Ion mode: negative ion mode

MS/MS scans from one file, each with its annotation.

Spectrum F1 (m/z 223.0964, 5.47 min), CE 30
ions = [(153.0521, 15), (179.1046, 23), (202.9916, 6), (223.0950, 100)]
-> Ion formula C12H15O4-; adduct and structure open. Confidence 0.99.
Assigned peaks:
179.1046 = C11H15O2- (CO2 lost)
223.0950 = precursor

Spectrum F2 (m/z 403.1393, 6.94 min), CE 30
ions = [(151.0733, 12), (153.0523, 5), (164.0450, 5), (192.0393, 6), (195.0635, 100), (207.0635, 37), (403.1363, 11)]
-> Likely formula C21H24O8 ([M-H]-, ion C21H23O8-). Confidence 0.98.
Assigned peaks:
195.0635 = C10H11O4-
207.0635 = C11H11O4-
403.1363 = precursor
Structure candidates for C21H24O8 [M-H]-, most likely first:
COc1c(C)c(O)c(C(C)=O)c(O)c1CC1=C(O)C(C)(C)C(O)=C(C(C)=O)C1=O 11%
Mallotophenone, COc1c(C)c(O)c(C(C)=O)c(O)c1Cc1c(O)c(C(C)=O)c(O)c(C)c1OC 9%
COc1c(C)c(O)c(CC2=C(O)C(C)(C)C(=O)C(C(C)=O)=C2O)c(O)c1C(C)=O 8%
CCC(=O)c1c(O)cc(OC)c(CC2=C(O)C(C)(C)C(O)=C(C(C)=O)C2=O)c1O 6%
Albaspidin AA, CC(=O)C1=C(O)C(CC2=C(O)C(C)(C)C(=O)C(C(C)=O)=C2O)=C(O)C(C)(C)C1=O 5%
something else 61%

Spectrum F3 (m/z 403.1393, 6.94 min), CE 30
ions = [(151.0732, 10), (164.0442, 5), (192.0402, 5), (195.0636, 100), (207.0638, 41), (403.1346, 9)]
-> Likely formula C21H24O8 ([M-H]-, ion C21H23O8-). Confidence 0.98.
Assigned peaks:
195.0636 = C10H11O4-
207.0638 = C11H11O4-
403.1346 = precursor
Structure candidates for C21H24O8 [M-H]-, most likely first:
COc1c(C)c(O)c(C(C)=O)c(O)c1CC1=C(O)C(C)(C)C(O)=C(C(C)=O)C1=O 11%
Mallotophenone, COc1c(C)c(O)c(C(C)=O)c(O)c1Cc1c(O)c(C(C)=O)c(O)c(C)c1OC 9%
COc1c(C)c(O)c(CC2=C(O)C(C)(C)C(=O)C(C(C)=O)=C2O)c(O)c1C(C)=O 8%
CCC(=O)c1c(O)cc(OC)c(CC2=C(O)C(C)(C)C(O)=C(C(C)=O)C2=O)c1O 6%
Albaspidin AA, CC(=O)C1=C(O)C(CC2=C(O)C(C)(C)C(=O)C(C(C)=O)=C2O)=C(O)C(C)(C)C1=O 5%
something else 61%

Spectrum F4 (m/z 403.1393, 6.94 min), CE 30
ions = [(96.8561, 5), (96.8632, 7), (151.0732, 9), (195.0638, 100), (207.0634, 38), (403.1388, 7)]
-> Likely formula C21H24O8 ([M-H]-, ion C21H23O8-). Confidence 0.98.
Assigned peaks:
195.0638 = C10H11O4-
207.0634 = C11H11O4-
403.1388 = precursor
Structure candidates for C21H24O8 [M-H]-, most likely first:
COc1c(C)c(O)c(C(C)=O)c(O)c1CC1=C(O)C(C)(C)C(O)=C(C(C)=O)C1=O 11%
Mallotophenone, COc1c(C)c(O)c(C(C)=O)c(O)c1Cc1c(O)c(C(C)=O)c(O)c(C)c1OC 9%
COc1c(C)c(O)c(CC2=C(O)C(C)(C)C(=O)C(C(C)=O)=C2O)c(O)c1C(C)=O 8%
CCC(=O)c1c(O)cc(OC)c(CC2=C(O)C(C)(C)C(O)=C(C(C)=O)C2=O)c1O 6%
Albaspidin AA, CC(=O)C1=C(O)C(CC2=C(O)C(C)(C)C(=O)C(C(C)=O)=C2O)=C(O)C(C)(C)C1=O 5%
something else 61%

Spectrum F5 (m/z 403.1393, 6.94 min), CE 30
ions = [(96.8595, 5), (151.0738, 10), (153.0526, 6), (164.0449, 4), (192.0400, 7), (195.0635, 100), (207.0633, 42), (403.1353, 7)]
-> Likely formula C21H24O8 ([M-H]-, ion C21H23O8-). Confidence 0.98.
Assigned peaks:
151.0738 = C9H11O2-
195.0635 = C10H11O4-
207.0633 = C11H11O4-
403.1353 = precursor
Structure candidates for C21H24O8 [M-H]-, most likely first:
COc1c(C)c(O)c(C(C)=O)c(O)c1CC1=C(O)C(C)(C)C(O)=C(C(C)=O)C1=O 11%
Mallotophenone, COc1c(C)c(O)c(C(C)=O)c(O)c1Cc1c(O)c(C(C)=O)c(O)c(C)c1OC 9%
COc1c(C)c(O)c(CC2=C(O)C(C)(C)C(=O)C(C(C)=O)=C2O)c(O)c1C(C)=O 8%
CCC(=O)c1c(O)cc(OC)c(CC2=C(O)C(C)(C)C(O)=C(C(C)=O)C2=O)c1O 6%
Albaspidin AA, CC(=O)C1=C(O)C(CC2=C(O)C(C)(C)C(=O)C(C(C)=O)=C2O)=C(O)C(C)(C)C1=O 5%
something else 61%

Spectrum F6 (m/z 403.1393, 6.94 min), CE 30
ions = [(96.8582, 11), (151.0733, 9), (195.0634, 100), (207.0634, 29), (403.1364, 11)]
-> Likely formula C21H24O8 ([M-H]-, ion C21H23O8-). Confidence 0.98.
Assigned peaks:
195.0634 = C10H11O4-
207.0634 = C11H11O4-
403.1364 = precursor
Structure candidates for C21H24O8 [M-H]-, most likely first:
COc1c(C)c(O)c(C(C)=O)c(O)c1CC1=C(O)C(C)(C)C(O)=C(C(C)=O)C1=O 11%
Mallotophenone, COc1c(C)c(O)c(C(C)=O)c(O)c1Cc1c(O)c(C(C)=O)c(O)c(C)c1OC 9%
COc1c(C)c(O)c(CC2=C(O)C(C)(C)C(=O)C(C(C)=O)=C2O)c(O)c1C(C)=O 8%
CCC(=O)c1c(O)cc(OC)c(CC2=C(O)C(C)(C)C(O)=C(C(C)=O)C2=O)c1O 6%
Albaspidin AA, CC(=O)C1=C(O)C(CC2=C(O)C(C)(C)C(=O)C(C(C)=O)=C2O)=C(O)C(C)(C)C1=O 5%
something else 61%

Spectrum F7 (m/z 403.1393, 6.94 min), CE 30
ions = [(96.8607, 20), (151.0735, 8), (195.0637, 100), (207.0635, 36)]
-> Likely formula C21H24O8 ([M-H]-, ion C21H23O8-). Confidence 0.98.
Assigned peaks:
195.0637 = C10H11O4-
207.0635 = C11H11O4-
Structure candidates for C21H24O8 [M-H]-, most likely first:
COc1c(C)c(O)c(C(C)=O)c(O)c1CC1=C(O)C(C)(C)C(O)=C(C(C)=O)C1=O 11%
Mallotophenone, COc1c(C)c(O)c(C(C)=O)c(O)c1Cc1c(O)c(C(C)=O)c(O)c(C)c1OC 9%
COc1c(C)c(O)c(CC2=C(O)C(C)(C)C(=O)C(C(C)=O)=C2O)c(O)c1C(C)=O 8%
CCC(=O)c1c(O)cc(OC)c(CC2=C(O)C(C)(C)C(O)=C(C(C)=O)C2=O)c1O 6%
Albaspidin AA, CC(=O)C1=C(O)C(CC2=C(O)C(C)(C)C(=O)C(C(C)=O)=C2O)=C(O)C(C)(C)C1=O 5%
something else 61%

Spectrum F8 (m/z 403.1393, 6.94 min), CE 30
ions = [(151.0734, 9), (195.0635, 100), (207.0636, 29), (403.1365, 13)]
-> Likely formula C21H24O8 ([M-H]-, ion C21H23O8-). Confidence 0.98.
Assigned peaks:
195.0635 = C10H11O4-
207.0636 = C11H11O4-
403.1365 = precursor
Structure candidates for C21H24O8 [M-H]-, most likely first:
COc1c(C)c(O)c(C(C)=O)c(O)c1CC1=C(O)C(C)(C)C(O)=C(C(C)=O)C1=O 11%
Mallotophenone, COc1c(C)c(O)c(C(C)=O)c(O)c1Cc1c(O)c(C(C)=O)c(O)c(C)c1OC 9%
COc1c(C)c(O)c(CC2=C(O)C(C)(C)C(=O)C(C(C)=O)=C2O)c(O)c1C(C)=O 8%
CCC(=O)c1c(O)cc(OC)c(CC2=C(O)C(C)(C)C(O)=C(C(C)=O)C2=O)c1O 6%
Albaspidin AA, CC(=O)C1=C(O)C(CC2=C(O)C(C)(C)C(=O)C(C(C)=O)=C2O)=C(O)C(C)(C)C1=O 5%
something else 61%

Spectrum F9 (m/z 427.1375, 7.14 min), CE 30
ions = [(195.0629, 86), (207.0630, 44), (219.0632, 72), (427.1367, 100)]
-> Ion formula C23H23O8-; adduct and structure open. Confidence 0.98.
Assigned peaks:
195.0629 = C10H11O4-
207.0630 = C11H11O4-
219.0632 = C12H11O4-
427.1367 = precursor

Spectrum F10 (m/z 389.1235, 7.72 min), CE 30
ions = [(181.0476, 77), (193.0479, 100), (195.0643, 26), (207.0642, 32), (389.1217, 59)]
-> Ion formula C20H21O8-; adduct and structure open. Confidence 0.91.
Assigned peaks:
181.0476 = C9H9O4-
193.0479 = C10H9O4-
195.0643 = C10H11O4-
207.0642 = C11H11O4-
389.1217 = precursor

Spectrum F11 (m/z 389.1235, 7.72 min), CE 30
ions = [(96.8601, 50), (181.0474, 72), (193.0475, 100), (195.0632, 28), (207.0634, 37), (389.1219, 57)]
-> Likely formula C20H22O8 ([M-H]-, ion C20H21O8-). Confidence 0.91.
Assigned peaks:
193.0475 = C10H9O4-
195.0632 = C10H11O4-
207.0634 = C11H11O4-
389.1219 = precursor

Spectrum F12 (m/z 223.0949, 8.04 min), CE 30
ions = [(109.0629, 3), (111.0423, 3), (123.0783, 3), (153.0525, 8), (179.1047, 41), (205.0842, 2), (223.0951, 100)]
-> Likely formula C12H16O4 ([M-H]-, ion C12H15O4-). Confidence 1.00.
Assigned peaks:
179.1047 = C11H15O2- (CO2 lost)
205.0842 = C12H13O3- (H2O lost)
223.0951 = precursor
Structure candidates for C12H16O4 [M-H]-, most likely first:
1-(2,4,6-trihydroxy-3,5-dimethylphenyl)butan-1-one, CCCC(=O)c1c(O)c(C)c(O)c(C)c1O 34%
CCCC(=O)C1=C(O)C(C)(C)C(O)=CC1=O 12%
5-butanoyl-4-hydroxy-6-propylpyran-2-one, CCCC(=O)c1c(O)cc(=O)oc1CCC 3%
something else 51%

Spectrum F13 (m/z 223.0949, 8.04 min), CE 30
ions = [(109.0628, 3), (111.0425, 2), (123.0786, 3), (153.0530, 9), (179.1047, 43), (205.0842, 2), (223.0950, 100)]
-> Likely formula C12H16O4 ([M-H]-, ion C12H15O4-). Confidence 1.00.
Assigned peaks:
179.1047 = C11H15O2- (CO2 lost)
205.0842 = C12H13O3- (H2O lost)
223.0950 = precursor
Structure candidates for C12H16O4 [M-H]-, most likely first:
1-(2,4,6-trihydroxy-3,5-dimethylphenyl)butan-1-one, CCCC(=O)c1c(O)c(C)c(O)c(C)c1O 34%
CCCC(=O)C1=C(O)C(C)(C)C(O)=CC1=O 12%
5-butanoyl-4-hydroxy-6-propylpyran-2-one, CCCC(=O)c1c(O)cc(=O)oc1CCC 3%
something else 51%

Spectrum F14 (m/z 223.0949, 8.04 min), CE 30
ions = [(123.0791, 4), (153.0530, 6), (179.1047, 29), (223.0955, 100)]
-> Likely formula C12H16O4 ([M-H]-, ion C12H15O4-). Confidence 0.99.
Assigned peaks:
123.0791 = C8H11O-
179.1047 = C11H15O2- (CO2 lost)
223.0955 = precursor
Structure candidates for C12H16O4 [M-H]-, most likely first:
1-(2,4,6-trihydroxy-3,5-dimethylphenyl)butan-1-one, CCCC(=O)c1c(O)c(C)c(O)c(C)c1O 34%
CCCC(=O)C1=C(O)C(C)(C)C(O)=CC1=O 12%
5-butanoyl-4-hydroxy-6-propylpyran-2-one, CCCC(=O)c1c(O)cc(=O)oc1CCC 3%
something else 51%

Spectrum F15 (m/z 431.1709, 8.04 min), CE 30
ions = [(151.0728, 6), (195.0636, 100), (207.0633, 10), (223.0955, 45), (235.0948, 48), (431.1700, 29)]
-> Likely formula C23H28O8 ([M-H]-, ion C23H27O8-). Confidence 0.91.
Assigned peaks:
195.0636 = C10H11O4-
207.0633 = C11H11O4-
223.0955 = C12H15O4-
235.0948 = C13H15O4-
431.1700 = precursor
Structure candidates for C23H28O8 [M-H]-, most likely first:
Aspidin AB, CCCC(=O)c1c(O)c(CC2=C(O)C(C)(C)C(=O)C(C(C)=O)=C2O)c(O)c(C)c1OC 30%
CCCC(=O)c1c(O)c(C)c(OC)c(CC2=C(O)C(C)(C)C(=O)C(C(C)=O)=C2O)c1O 8%
CCCC(=O)c1c(O)c(CC2=C(O)C(C)(C)C(O)=C(C(C)=O)C2=O)c(O)c(C)c1OC 6%
CCCC(=O)C1=C(O)C(CC2=C(O)C(C)(C)C(=O)C(C(C)=O)=C2O)=C(O)C(C)(C)C1=O 6%
CCCC(=O)c1c(O)c(C)c(O)c(CC2=C(O)C(C)(C)C(O)=C(C(C)=O)C2=O)c1OC 5%
something else 45%

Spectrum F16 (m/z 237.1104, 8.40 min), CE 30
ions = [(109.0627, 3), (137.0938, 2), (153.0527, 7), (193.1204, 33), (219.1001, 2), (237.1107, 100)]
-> Ion formula C13H17O4-; adduct and structure open. Confidence 0.91.
Assigned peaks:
193.1204 = C12H17O2- (CO2 lost)
219.1001 = C13H15O3- (H2O lost)
237.1107 = precursor

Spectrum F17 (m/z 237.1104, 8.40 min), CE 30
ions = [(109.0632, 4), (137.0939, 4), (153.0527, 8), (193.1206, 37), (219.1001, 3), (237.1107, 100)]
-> Ion formula C13H17O4-; adduct and structure open. Confidence 0.91.
Assigned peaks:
193.1206 = C12H17O2- (CO2 lost)
219.1001 = C13H15O3- (H2O lost)
237.1107 = precursor

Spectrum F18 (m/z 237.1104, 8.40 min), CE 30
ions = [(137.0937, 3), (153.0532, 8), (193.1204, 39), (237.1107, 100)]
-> Ion formula C13H17O4-; adduct and structure open. Confidence 0.91.
Assigned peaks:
153.0532 = C8H9O3- (C5H8O lost)
193.1204 = C12H17O2- (CO2 lost)
237.1107 = precursor
